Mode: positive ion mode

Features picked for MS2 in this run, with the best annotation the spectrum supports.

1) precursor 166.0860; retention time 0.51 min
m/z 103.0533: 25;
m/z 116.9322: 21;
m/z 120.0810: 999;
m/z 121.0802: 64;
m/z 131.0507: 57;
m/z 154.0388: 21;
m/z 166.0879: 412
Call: C9H11NO2, seen as [M+H]+. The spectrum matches Phenylalanine, NC(Cc1ccccc1)C(=O)O (MSI level 2).
Fragment ions: 120.0810: C8H10N+ (loss of CH2O2) | 103.0533: C8H7+ (loss of CH5NO2)

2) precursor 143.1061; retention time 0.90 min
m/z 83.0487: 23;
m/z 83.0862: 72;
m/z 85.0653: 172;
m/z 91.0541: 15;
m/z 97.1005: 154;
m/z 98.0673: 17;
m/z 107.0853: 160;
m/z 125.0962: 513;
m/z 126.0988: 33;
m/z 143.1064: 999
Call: Composition C8H15O2+; not identified further.
Fragment ions: 143.1064: precursor | 125.0962: C8H13O+ (loss of H2O) | 107.0853: C8H11+ (loss of 2 H2O) | 97.1005: C7H13+ (loss of CH2O2) | 85.0653: C5H9O+ (loss of C3H6O) | 83.0862: C6H11+ (loss of C2H4O2) | 83.0487: C5H7O+ (loss of C3H8O)

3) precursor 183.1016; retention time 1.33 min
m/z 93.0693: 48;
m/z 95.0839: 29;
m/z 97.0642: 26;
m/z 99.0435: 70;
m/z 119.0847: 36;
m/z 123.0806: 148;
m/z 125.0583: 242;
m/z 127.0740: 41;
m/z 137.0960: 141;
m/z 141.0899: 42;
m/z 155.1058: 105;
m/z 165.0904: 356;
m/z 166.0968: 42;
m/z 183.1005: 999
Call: Composition C10H15O3+; not identified further.
Fragment ions: 183.1005: precursor | 165.0904: C10H13O2+ (loss of H2O) | 155.1058: C9H15O2+ (loss of CO) | 141.0899: C8H13O2+ (loss of C2H2O) | 137.0960: C9H13O+ (loss of CH2O2) | 123.0806: C8H11O+ (loss of C2H4O2) | 119.0847: C9H11+ (loss of CH2O2 + H2O) | 99.0435: C5H7O2+ (loss of C5H8O) | 97.0642: C6H9O+ (loss of C4H6O2) | 93.0693: C7H9+ (loss of C3H6O3)

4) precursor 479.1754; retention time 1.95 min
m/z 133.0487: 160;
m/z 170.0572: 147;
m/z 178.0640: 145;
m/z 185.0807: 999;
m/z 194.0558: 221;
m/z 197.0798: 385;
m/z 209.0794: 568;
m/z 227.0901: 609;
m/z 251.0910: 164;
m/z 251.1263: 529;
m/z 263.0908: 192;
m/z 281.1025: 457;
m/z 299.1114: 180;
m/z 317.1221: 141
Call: Formula C20H30O13, ion [M+H]+. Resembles Kelampayoside A (COc1cc(OC2OC(COC3OCC(O)(CO)C3O)C(O)C(O)C2O)cc(OC)c1OC) but not peak for peak; possibly an isomer. The spectrum does not separate it from 2-[(3,4,5-trihydroxyoxan-2-yl)oxymethyl]-6-(3,4,5-trimethoxyphenoxy)oxane-3,4,5-triol (COc1cc(OC2OC(COC3OCC(O)C(O)C3O)C(O)C(O)C2O)cc(OC)c1OC).
Fragment ions: 299.1114: C14H19O7+ | 281.1025: C14H17O6+ | 263.0908: C14H15O5+ | 251.0910: C13H15O5+ | 227.0901: C11H15O5+ | 209.0794: C11H13O4+ | 197.0798: C10H13O4+ | 185.0807: C9H13O4+ | 170.0572: C8H10O4+• | 133.0487: C5H9O4+

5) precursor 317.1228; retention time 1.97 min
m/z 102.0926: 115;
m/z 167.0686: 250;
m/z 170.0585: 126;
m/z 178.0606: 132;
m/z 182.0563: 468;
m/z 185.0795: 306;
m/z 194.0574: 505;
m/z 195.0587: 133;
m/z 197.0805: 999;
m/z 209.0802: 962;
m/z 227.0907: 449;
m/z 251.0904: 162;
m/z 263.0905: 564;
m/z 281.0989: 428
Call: Composition C14H21O8+; not identified further. May be an in-source fragment.
Fragment ions: 263.0905: C14H15O5+ (loss of 3 H2O) | 251.0904: C13H15O5+ (loss of CH6O3) | 227.0907: C11H15O5+ (loss of C3H6O3) | 209.0802: C11H13O4+ | 197.0805: C10H13O4+ | 194.0574: C10H10O4+• | 185.0795: C9H13O4+ | 182.0563: C9H10O4+•

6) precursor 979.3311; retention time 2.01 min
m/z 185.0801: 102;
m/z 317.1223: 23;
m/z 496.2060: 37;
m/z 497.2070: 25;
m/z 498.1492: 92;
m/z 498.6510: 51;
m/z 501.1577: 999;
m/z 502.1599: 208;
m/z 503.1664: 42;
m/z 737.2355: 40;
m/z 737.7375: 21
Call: Composition C40H60NaO26+; not identified further.
Fragment ions: 737.2355: C27H45O23+ | 185.0801: C9H13O4+

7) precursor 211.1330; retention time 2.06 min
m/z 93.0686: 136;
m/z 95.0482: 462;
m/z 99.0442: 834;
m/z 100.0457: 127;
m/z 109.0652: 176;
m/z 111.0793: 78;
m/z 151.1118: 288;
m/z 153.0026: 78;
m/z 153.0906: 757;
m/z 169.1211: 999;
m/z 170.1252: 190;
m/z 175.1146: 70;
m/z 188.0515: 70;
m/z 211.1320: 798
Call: Likely formula C12H18O3 ([M+H]+, ion C12H19O3+).
Fragment ions: 211.1320: precursor | 169.1211: C10H17O2+ (loss of C2H2O) | 153.0906: C9H13O2+ (loss of C3H6O) | 151.1118: C10H15O+ (loss of C2H4O2) | 111.0793: C7H11O+ | 109.0652: C7H9O+ | 99.0442: C5H7O2+ | 95.0482: C6H7O+

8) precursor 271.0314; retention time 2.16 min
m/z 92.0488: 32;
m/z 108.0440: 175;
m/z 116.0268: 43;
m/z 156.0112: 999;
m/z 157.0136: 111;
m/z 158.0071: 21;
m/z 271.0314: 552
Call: Neutral formula C9H10N4O2S2 ([M+H]+); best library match sulfamethizole, SMILES Cc1nnc(NS(=O)(=O)c2ccc(N)cc2)s1.
Fragment ions: 271.0314: precursor | 156.0112: C6H6NO2S+ (*S(=O)(=O)c1ccc(N)cc1) | 116.0268: C3H6N3S+ | 108.0440: C6H6NO+ | 92.0488: C6H6N+ (*c1ccc(N)cc1)

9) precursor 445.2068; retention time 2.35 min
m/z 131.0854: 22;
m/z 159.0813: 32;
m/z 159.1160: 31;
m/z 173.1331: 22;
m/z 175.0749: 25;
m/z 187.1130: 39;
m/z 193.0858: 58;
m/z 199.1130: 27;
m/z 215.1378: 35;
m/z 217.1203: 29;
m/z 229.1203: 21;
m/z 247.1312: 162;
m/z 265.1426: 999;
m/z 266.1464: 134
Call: [M+H]+ of C21H32O10; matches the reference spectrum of OC1C(CO)OC(OC2CC3(C)COC(C)(C2)C3(O)C=CC(C)=CC(=O)O)C(O)C1O. Stereochemistry is not determined.
Fragment ions: 265.1426: C15H21O4+ | 247.1312: C15H19O3+ | 193.0858: C11H13O3+

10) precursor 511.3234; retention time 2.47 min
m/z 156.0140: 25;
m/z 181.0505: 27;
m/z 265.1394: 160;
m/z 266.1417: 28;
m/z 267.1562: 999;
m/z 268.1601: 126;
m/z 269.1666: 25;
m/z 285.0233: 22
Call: Composition C26H48NaO8+; not identified further.
Fragment ions: 267.1562: C13H24NaO4+ | 265.1394: C13H22NaO4+

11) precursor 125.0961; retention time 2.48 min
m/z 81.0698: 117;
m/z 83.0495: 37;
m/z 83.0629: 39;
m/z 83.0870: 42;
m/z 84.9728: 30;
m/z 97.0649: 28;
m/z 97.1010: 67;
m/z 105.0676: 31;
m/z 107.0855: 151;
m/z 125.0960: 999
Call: Composition C8H13O+; not identified further.
Fragment ions: 125.0960: precursor | 107.0855: C8H11+ (loss of H2O) | 97.1010: C7H13+ (loss of CO) | 97.0649: C6H9O+ (loss of C2H4) | 83.0495: C5H7O+ (loss of C3H6) | 81.0698: C6H9+ (loss of C2H4O)

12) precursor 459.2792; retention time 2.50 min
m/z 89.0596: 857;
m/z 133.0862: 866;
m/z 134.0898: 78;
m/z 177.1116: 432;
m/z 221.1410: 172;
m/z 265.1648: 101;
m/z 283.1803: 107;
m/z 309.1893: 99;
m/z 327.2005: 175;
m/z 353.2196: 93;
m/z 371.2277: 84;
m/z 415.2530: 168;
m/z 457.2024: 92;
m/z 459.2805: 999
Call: Formula C20H42O11, ion [M+H]+. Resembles decaethylene glycol (OCCOCCOCCOCCOCCOCCOCCOCCOCCOCCO) but not peak for peak; possibly an isomer.
Fragment ions: 459.2805: precursor | 415.2530: C18H39O10+ (loss of C2H4O) | 371.2277: C16H35O9+ (loss of C4H8O2) | 327.2005: C14H31O8+ | 309.1893: C14H29O7+ | 265.1648: C12H25O6+ | 177.1116: C8H17O4+ | 133.0862: C6H13O3+ | 89.0596: C4H9O2+

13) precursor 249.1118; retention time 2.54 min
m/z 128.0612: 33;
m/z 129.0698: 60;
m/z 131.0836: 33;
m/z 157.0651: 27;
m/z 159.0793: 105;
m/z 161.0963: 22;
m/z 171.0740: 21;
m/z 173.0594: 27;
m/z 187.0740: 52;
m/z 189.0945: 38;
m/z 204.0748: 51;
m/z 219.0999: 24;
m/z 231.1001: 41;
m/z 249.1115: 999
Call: Composition C14H17O4+; not identified further.
Fragment ions: 249.1115: precursor | 231.1001: C14H15O3+ (loss of H2O) | 187.0740: C12H11O2+ (loss of C2H6O2) | 173.0594: C11H9O2+ (loss of C3H8O2) | 161.0963: C11H13O+ (loss of C3H4O3) | 159.0793: C11H11O+ (loss of C3H6O3) | 157.0651: C11H9O+ (loss of C3H8O3) | 129.0698: C10H9+ | 128.0612: C10H8+•

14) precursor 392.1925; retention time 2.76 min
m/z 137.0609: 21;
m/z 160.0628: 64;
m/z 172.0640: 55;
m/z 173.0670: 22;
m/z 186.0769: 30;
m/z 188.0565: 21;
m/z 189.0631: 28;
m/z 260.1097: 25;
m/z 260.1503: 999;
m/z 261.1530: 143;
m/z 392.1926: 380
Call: Likely formula C18H25N5O5 ([M+H]+, ion C18H26N5O5+).
Fragment ions: 392.1926: precursor | 260.1503: C13H18N5O+
Chance of each structure for C18H25N5O5 [M+H]+: CCCCCC(O)c1cnc2c3ncn(C4OC(CO)C(O)C4O)c3ncn12 (in silico): 0.19 | CCCCCC(O)C#Cc1nc(N)c2ncn(C3OC(CO)C(O)C3O)c2n1: 0.12 | none of these: 0.69

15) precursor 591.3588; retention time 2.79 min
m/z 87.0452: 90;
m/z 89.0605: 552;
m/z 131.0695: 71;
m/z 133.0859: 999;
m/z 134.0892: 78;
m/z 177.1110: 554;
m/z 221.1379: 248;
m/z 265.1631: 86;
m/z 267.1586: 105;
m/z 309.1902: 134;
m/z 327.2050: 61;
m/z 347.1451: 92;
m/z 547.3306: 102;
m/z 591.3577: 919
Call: C26H54O14, seen as [M+H]+; assigned to HO-PEG13-OH, OCCOCCOCCOCCOCCOCCOCCOCCOCCOCCOCCOCCOCCO. Likely class: Organooxygen compounds.
Fragment ions: 591.3577: precursor | 547.3306: C24H51O13+ (loss of C2H4O) | 309.1902: C14H29O7+ (*CCOCCOCCOCCOCCOCCOCCO) | 267.1586: C15H23O4+ | 265.1631: C12H25O6+ (*CCOCCOCCOCCOCCOCCO) | 221.1379: C10H21O5+ (*CCOCCOCCOCCOCCO) | 177.1110: C8H17O4+ (*CCOCCOCCOCCO) | 133.0859: C6H13O3+ (*CCOCCOCCO) | 131.0695: C6H11O3+
Chance of each structure for C26H54O14 [M+H]+: HO-PEG13-OH, OCCOCCOCCOCCOCCOCCOCCOCCOCCOCCOCCOCCOCCO: 0.90 | none of these: 0.10

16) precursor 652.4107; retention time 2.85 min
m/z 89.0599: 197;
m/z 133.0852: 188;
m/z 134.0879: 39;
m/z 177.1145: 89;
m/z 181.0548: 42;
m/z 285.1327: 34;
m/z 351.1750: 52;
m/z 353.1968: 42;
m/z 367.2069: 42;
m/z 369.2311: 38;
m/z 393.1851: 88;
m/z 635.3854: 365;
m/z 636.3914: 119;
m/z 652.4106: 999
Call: Composition C28H62NO15+; not identified further. Likely class: Organooxygen compounds.
Fragment ions: 652.4106: precursor | 635.3854: C28H59O15+ (loss of NH3) | 353.1968: C22H27NO3+• | 285.1327: C14H21O6+ | 177.1145: C11H15NO+• | 133.0852: C6H13O3+ | 89.0599: C4H9O2+

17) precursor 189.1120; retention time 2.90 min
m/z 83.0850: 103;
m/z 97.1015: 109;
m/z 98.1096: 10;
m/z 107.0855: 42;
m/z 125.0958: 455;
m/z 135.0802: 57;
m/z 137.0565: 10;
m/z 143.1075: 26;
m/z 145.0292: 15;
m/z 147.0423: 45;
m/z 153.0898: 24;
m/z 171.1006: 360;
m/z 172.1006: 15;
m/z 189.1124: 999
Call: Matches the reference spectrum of Azelaic acid. Formula C9H16O4, ion [M+H]+, structure O=C(O)CCCCCCCC(=O)O.
Fragment ions: 189.1124: precursor | 171.1006: C9H15O3+ (loss of H2O) | 153.0898: C9H13O2+ (loss of 2 H2O) | 135.0802: C9H11O+ (loss of 3 H2O) | 125.0958: C8H13O+ (loss of CH2O2 + H2O) | 107.0855: C8H11+ (loss of CH6O4) | 97.1015: C7H13+ (loss of C2H4O4) | 83.0850: C6H11+

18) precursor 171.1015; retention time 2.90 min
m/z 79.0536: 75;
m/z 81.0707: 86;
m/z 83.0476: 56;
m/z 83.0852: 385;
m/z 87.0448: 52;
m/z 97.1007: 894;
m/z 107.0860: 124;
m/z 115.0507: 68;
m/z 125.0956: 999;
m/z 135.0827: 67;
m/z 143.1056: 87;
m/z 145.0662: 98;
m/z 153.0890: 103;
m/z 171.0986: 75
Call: Composition C9H15O3+; not identified further.
Fragment ions: 143.1056: C8H15O2+ (loss of CO) | 125.0956: C8H13O+ (loss of CH2O2) | 107.0860: C8H11+ (loss of CH2O2 + H2O) | 97.1007: C7H13+ (loss of C2H2O3) | 87.0448: C4H7O2+ (loss of C5H8O) | 83.0852: C6H11+ (loss of C3H4O3) | 79.0536: C6H7+ (loss of C3H8O3)
Chance of each structure for C9H14O3 [M+H]+: 3-butyl-3-methyloxolane-2,5-dione, CCCCC1(C)CC(=O)OC1=O: 0.06 | 4-butyloxane-2,6-dione, CCCCC1CC(=O)OC(=O)C1: 0.04 | none of these: 0.90

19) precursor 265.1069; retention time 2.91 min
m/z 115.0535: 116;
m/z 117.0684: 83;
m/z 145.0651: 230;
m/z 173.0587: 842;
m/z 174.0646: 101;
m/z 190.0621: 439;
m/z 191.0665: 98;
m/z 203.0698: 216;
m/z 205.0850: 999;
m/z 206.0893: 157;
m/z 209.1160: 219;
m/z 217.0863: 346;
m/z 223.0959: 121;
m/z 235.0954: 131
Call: Composition C14H17O5+; not identified further.
Fragment ions: 235.0954: C13H15O4+ (loss of CH2O) | 223.0959: C12H15O4+ (loss of C2H2O) | 217.0863: C13H13O3+ (loss of CH4O2) | 209.1160: C12H17O3+ (loss of C2O2) | 205.0850: C12H13O3+ (loss of C2H4O2) | 203.0698: C12H11O3+ (loss of C2H6O2) | 190.0621: C11H10O3+• | 173.0587: C11H9O2+ (loss of C3H8O3) | 145.0651: C10H9O+ | 115.0535: C9H7+

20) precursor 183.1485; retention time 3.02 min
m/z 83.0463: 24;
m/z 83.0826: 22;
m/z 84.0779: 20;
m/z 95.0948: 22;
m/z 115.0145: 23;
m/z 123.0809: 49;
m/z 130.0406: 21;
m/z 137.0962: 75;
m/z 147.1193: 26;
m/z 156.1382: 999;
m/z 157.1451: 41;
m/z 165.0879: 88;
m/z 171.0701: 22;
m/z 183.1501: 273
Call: Likely formula C10H18N2O ([M+H]+, ion C10H19N2O+).
Fragment ions: 183.1501: precursor | 156.1382: C9H18NO+ (loss of HCN) | 137.0962: C9H13O+ (loss of CH6N2) | 123.0809: C8H11O+ (loss of C2H8N2)
Chance of each structure for C10H18N2O [M+H]+: 2-methyl-2-(oxolan-2-ylmethylamino)butanenitrile, CCC(C)(C#N)NCC1CCCO1: 0.04 | 2-(oxolan-2-ylmethylamino)pentanenitrile, CCCC(C#N)NCC1CCCO1: 0.03 | CN(CC1CCCO1)C(C)(C)C#N: 0.03 | none of these: 0.90

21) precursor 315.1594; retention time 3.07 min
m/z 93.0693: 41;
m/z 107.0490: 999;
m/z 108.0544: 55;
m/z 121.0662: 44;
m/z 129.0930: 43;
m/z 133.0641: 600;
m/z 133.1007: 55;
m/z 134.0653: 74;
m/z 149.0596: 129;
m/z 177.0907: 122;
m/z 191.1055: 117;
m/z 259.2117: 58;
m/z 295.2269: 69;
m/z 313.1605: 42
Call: Composition C19H23O4+; not identified further.
Fragment ions: 191.1055: C12H15O2+ | 177.0907: C11H13O2+ | 149.0596: C9H9O2+ | 133.1007: C10H13+ | 133.0641: C9H9O+ | 107.0490: C7H7O+ | 93.0693: C7H9+

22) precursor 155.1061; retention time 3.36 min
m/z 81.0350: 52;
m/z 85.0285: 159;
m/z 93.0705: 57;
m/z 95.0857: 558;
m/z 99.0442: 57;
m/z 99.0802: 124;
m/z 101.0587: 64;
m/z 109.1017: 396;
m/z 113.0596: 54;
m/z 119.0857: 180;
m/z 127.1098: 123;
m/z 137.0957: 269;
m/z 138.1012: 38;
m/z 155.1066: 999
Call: Likely formula C9H14O2 ([M+H]+, ion C9H15O2+). Likely class: Lactones.
Fragment ions: 155.1066: precursor | 137.0957: C9H13O+ (loss of H2O) | 119.0857: C9H11+ (loss of 2 H2O) | 113.0596: C6H9O2+ (loss of C3H6) | 109.1017: C8H13+ (loss of CH2O2) | 101.0587: C5H9O2+ (loss of C4H6) | 99.0802: C6H11O+ (loss of C3H4O) | 99.0442: C5H7O2+ (loss of C4H8) | 95.0857: C7H11+ (loss of C2H4O2) | 93.0705: C7H9+ (loss of C2H6O2) | 85.0285: C4H5O2+ (loss of C5H10)
Chance of each structure for C9H14O2 [M+H]+: Octahydrocoumarin, trans-(-)-, O=C1CCC2CCCCC2O1: 0.33 | 5-pent-1-enyloxolan-2-one, CCCC=CC1CCC(=O)O1: 0.18 | 5-(3-methylbut-1-enyl)oxolan-2-one, CC(C)C=CC1CCC(=O)O1: 0.05 | 5-(2,2-dimethylcyclopropyl)oxolan-2-one, CC1(C)CC1C1CCC(=O)O1: 0.03 | none of these: 0.41

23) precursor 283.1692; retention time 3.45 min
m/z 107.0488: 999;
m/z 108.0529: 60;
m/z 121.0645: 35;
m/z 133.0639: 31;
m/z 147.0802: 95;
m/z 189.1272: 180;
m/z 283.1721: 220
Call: Composition C19H23O2+; not identified further.
Fragment ions: 189.1272: C13H17O+ (loss of C6H6O) | 147.0802: C10H11O+ | 107.0488: C7H7O+
Chance of each structure for C19H24O3 [M+H-H2O]+: Centrolobol, Oc1ccc(CCCCC(O)CCc2ccc(O)cc2)cc1: 0.10 | none of these: 0.90

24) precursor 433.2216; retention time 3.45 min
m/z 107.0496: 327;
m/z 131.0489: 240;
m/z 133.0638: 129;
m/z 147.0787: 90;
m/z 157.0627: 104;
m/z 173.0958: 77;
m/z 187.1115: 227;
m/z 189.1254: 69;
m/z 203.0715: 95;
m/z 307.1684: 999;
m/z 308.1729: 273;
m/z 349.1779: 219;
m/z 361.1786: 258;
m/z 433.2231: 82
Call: Likely formula C24H32O7 ([M+H]+, ion C24H33O7+).
Fragment ions: 433.2231: precursor | 361.1786: C24H25O3+ (loss of H8O4) | 349.1779: C23H25O3+ (loss of CH8O4) | 307.1684: C21H23O2+ | 187.1115: C13H15O+ | 173.0958: C12H13O+ | 133.0638: C9H9O+ | 131.0489: C9H7O+ | 107.0496: C7H7O+

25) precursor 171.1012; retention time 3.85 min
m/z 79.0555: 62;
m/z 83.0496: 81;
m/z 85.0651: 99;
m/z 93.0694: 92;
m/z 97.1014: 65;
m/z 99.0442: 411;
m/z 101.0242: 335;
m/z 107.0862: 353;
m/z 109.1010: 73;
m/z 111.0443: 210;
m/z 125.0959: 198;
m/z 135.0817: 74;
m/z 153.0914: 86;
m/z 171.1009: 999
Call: Likely formula C9H14O3 ([M+H]+, ion C9H15O3+).
Fragment ions: 171.1009: precursor | 153.0914: C9H13O2+ (loss of H2O) | 125.0959: C8H13O+ (loss of CH2O2) | 111.0443: C6H7O2+ (loss of C3H8O) | 109.1010: C8H13+ (loss of CH2O3) | 107.0862: C8H11+ (loss of CH2O2 + H2O) | 99.0442: C5H7O2+ (loss of C4H8O) | 97.1014: C7H13+ (loss of C2H2O3) | 93.0694: C7H9+ (loss of C2H6O3) | 85.0651: C5H9O+ (loss of C4H6O2) | 83.0496: C5H7O+ (loss of C4H8O2)

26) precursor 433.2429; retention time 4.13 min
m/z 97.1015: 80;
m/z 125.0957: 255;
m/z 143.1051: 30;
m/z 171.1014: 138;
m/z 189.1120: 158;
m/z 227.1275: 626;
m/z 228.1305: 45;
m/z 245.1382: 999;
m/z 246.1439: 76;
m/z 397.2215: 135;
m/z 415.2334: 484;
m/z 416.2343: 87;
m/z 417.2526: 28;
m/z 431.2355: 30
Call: Best ion formula, uncertain: C21H37O9+.
Fragment ions: 415.2334: C21H35O8+ (loss of H2O) | 397.2215: C21H33O7+ (loss of 2 H2O) | 245.1382: C12H21O5+ | 227.1275: C12H19O4+ | 189.1120: C9H17O4+ | 171.1014: C9H15O3+ | 125.0957: C8H13O+ | 97.1015: C7H13+

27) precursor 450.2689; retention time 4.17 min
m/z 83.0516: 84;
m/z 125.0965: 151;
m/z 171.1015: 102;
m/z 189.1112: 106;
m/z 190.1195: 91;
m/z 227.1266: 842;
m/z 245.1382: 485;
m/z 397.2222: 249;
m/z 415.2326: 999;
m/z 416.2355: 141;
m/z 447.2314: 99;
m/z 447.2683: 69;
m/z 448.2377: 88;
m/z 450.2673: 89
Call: Best ion formula, uncertain: C21H40NO9+.
Fragment ions: 450.2673: precursor | 415.2326: C21H35O8+ (loss of H2O + NH3) | 397.2222: C21H33O7+ (loss of 2 H2O + NH3) | 245.1382: C12H21O5+ | 227.1266: C12H19O4+ | 189.1112: C9H17O4+ | 171.1015: C9H15O3+ | 125.0965: C8H13O+

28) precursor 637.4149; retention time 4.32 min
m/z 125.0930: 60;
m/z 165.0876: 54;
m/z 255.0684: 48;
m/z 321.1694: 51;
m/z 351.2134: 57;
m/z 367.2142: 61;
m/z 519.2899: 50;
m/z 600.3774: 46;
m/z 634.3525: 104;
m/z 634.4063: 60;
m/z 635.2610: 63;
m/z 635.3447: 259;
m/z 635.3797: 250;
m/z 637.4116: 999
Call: No confident match or formula.

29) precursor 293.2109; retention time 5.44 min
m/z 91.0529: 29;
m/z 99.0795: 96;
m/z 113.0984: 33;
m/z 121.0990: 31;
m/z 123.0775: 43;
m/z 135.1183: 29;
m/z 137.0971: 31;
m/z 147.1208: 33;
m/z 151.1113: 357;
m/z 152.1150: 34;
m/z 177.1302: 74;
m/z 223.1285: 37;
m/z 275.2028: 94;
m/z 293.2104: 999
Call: Composition C18H29O3+; not identified further.
Fragment ions: 293.2104: precursor | 151.1113: C10H15O+ | 99.0795: C6H11O+
Chance of each structure for C18H28O3 [M+H]+: 12,13(S)-EOTrE, CCC=CCC1OC1=CC=CCCCCCCCC(=O)O: 0.14 | Mueggelone, CCC=CCC1OC1C=CC1CCCCCCCC(=O)O1: 0.10 | none of these: 0.76

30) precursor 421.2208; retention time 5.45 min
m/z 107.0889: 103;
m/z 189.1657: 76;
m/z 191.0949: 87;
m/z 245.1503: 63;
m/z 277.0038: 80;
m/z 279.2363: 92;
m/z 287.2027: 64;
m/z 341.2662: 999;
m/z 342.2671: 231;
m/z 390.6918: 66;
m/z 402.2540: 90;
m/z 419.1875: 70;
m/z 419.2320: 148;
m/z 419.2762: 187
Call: Not annotated.

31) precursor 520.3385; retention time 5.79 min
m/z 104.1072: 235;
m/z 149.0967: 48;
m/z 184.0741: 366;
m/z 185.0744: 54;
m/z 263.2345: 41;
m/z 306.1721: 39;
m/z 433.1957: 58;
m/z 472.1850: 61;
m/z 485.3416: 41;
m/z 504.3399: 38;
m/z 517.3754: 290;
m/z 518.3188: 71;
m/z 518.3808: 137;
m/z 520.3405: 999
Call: Lipid: LPC 18:2 (C26H50NO7P, [M+H]+). The chain is known only by its carbons and double bonds.
Fragment ions: 520.3405: precursor | 104.1072: C5H14NO+

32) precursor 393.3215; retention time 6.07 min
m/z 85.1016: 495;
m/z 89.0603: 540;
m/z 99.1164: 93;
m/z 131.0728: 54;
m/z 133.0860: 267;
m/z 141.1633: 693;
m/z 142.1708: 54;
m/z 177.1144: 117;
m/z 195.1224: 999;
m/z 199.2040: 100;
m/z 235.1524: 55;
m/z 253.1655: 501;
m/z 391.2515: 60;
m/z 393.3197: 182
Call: Likely formula C21H44O6 ([M+H]+, ion C21H45O6+).
Fragment ions: 393.3197: precursor | 235.1524: C11H23O5+ | 195.1224: C8H19O5+ | 141.1633: C10H21+ | 99.1164: C7H15+ | 85.1016: C6H13+
Chance of each structure for C21H44O6 [M+H]+: CCCCCCCCCCOCC(C)OCCOCCOCCOCCO (in silico): 0.14 | none of these: 0.86

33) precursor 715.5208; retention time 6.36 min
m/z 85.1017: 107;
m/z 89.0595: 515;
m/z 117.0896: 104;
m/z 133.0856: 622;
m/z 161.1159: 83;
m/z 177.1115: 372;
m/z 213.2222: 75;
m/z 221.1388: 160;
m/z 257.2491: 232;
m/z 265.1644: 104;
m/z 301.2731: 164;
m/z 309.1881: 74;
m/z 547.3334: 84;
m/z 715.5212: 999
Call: Likely formula C36H74O13 ([M+H]+, ion C36H75O13+). Likely class: Organooxygen compounds.
Fragment ions: 715.5212: precursor | 547.3334: C24H51O13+ | 301.2731: C18H37O3+ | 265.1644: C12H25O6+ | 177.1115: C8H17O4+ | 161.1159: C8H17O3+ | 133.0856: C6H13O3+ | 89.0595: C4H9O2+ | 85.1017: C6H13+
Chance of each structure for C36H74O13 [M+H]+: CCCCCCCCCCCCOCCOCCOCCOCCOCCOCCOCCOCCOCCOCCOCCOCCO: 0.30 | none of these: 0.70
